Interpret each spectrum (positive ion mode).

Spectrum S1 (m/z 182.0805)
strong (>30%): 182.0814 [C9H12NO3+ precursor]
medium (5-30%): 164.0708 [C9H10NO2+] 156.0653 [C7H10NO3+] 140.0688 [C7H10NO2+] 136.0743 [C8H10NO+] 110.0725 168.0649 [C8H10NO3+] 150.0715
weak (<5%): 122.1007 131.9158
Annotation?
Ion C9H12NO3+, likely [M+H]+ of C9H11NO3; structure open. RT = 527 s

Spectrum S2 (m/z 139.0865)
strong (>30%): 139.0859 [C7H11N2O+ precursor]
medium (5-30%): 121.0759 [C7H9N2+] 121.0323
weak (<5%): 98.0935
What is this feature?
Ion C7H11N2O+, likely [M+H]+ of C7H10N2O; structure open. RT = 550 s.
Possible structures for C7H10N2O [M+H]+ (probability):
- (4-amino-5-methyl-3-pyridinyl)methanol, Cc1cncc(CO)c1N 0.10
- (5-cyclopropyl-1H-imidazol-2-yl)methanol, OCc1ncc(C2CC2)[nH]1 0.06
- (2-cyclopropyl-1H-imidazol-5-yl)methanol, OCc1cnc(C2CC2)[nH]1 0.05
- something else 0.79

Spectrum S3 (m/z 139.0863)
strong (>30%): 139.0847 [C7H11N2O+ precursor]
medium (5-30%): 121.0742 [C7H9N2+] 122.0696 109.0764 [C6H9N2+] 79.0173 [C5H3O+]
What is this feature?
Ion C7H11N2O+, likely [M+H]+ of C7H10N2O; structure open. RT = 551 s.
Possible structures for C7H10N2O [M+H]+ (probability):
- (2-prop-2-enyl-1H-imidazol-5-yl)methanol, C=CCc1ncc(CO)[nH]1 0.28
- 3-(2-methyl-1H-imidazol-5-yl)prop-2-en-1-ol, Cc1ncc(C=CCO)[nH]1 0.11
- (5-cyclopropyl-1H-imidazol-2-yl)methanol, OCc1ncc(C2CC2)[nH]1 0.10
- something else 0.51

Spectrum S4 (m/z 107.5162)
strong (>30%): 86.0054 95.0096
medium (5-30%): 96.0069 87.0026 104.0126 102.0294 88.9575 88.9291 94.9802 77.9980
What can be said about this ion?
No confident match or formula. RT = 611 s

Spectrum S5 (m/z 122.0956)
strong (>30%): 105.0687 [C8H9+]
medium (5-30%): 122.0946 [C8H12N+ precursor] 109.0285 77.0347
weak (<5%): 90.9455
Which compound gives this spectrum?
Composition C8H12N+; not identified further. RT = 664 s

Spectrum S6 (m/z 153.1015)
strong (>30%): 153.0997 [C8H13N2O+ precursor] 123.0922 [C7H11N2+] 135.0905 [C8H11N2+]
medium (5-30%): 123.0736 125.1081 107.0604 [C6H7N2+] 110.0595 [C6H8NO+]
weak (<5%): 136.0932 122.0810
Best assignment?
Ion C8H13N2O+, likely [M+H]+ of C8H12N2O; structure open. RT = 687 s.
Possible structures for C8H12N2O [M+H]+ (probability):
- 2-(3,6-dimethylpyrazin-2-yl)ethanol, Cc1cnc(C)c(CCO)n1 0.30
- 2-(5,6-dimethylpyrazin-2-yl)ethanol, Cc1ncc(CCO)nc1C 0.07
- Cc1cnc(CCO)c(C)n1 (in silico) 0.06
- something else 0.57

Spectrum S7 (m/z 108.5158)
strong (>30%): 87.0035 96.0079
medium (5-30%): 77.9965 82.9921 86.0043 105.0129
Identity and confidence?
Not annotated. RT = 691 s

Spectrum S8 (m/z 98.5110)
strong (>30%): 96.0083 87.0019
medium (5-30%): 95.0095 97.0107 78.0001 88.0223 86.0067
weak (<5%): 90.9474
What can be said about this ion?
No confident match or formula. RT = 735 s

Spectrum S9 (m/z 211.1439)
strong (>30%): 211.1437 [C11H19N2O2+ precursor]
medium (5-30%): 86.0950 [C5H12N+] 183.1500
weak (<5%): 98.0600 [C5H8NO+] 87.0966 154.0717 190.0511 113.0674 185.1645 200.9447
Identity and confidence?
Composition C11H19N2O2+; not identified further. Class: Carboxylic acids and derivatives. RT = 749 s.
Possible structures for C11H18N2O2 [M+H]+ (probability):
- Cyclo(proline-leucine), CC(C)CC1NC(=O)C2CCCN2C1=O 0.07
- CCCCC1NC(=O)C2CCCN2C1=O 0.05
- something else 0.88

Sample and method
Organism or sample type: Escherichia coli
MS platform: maXis 4G
Study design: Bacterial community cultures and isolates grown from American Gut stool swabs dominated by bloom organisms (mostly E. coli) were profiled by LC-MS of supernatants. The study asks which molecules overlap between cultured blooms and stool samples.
Material: culture supernatant
Extract: solid-phase extraction, methanol eluate
Medium: tryptic soy broth
Project: AMG Bloom Attack
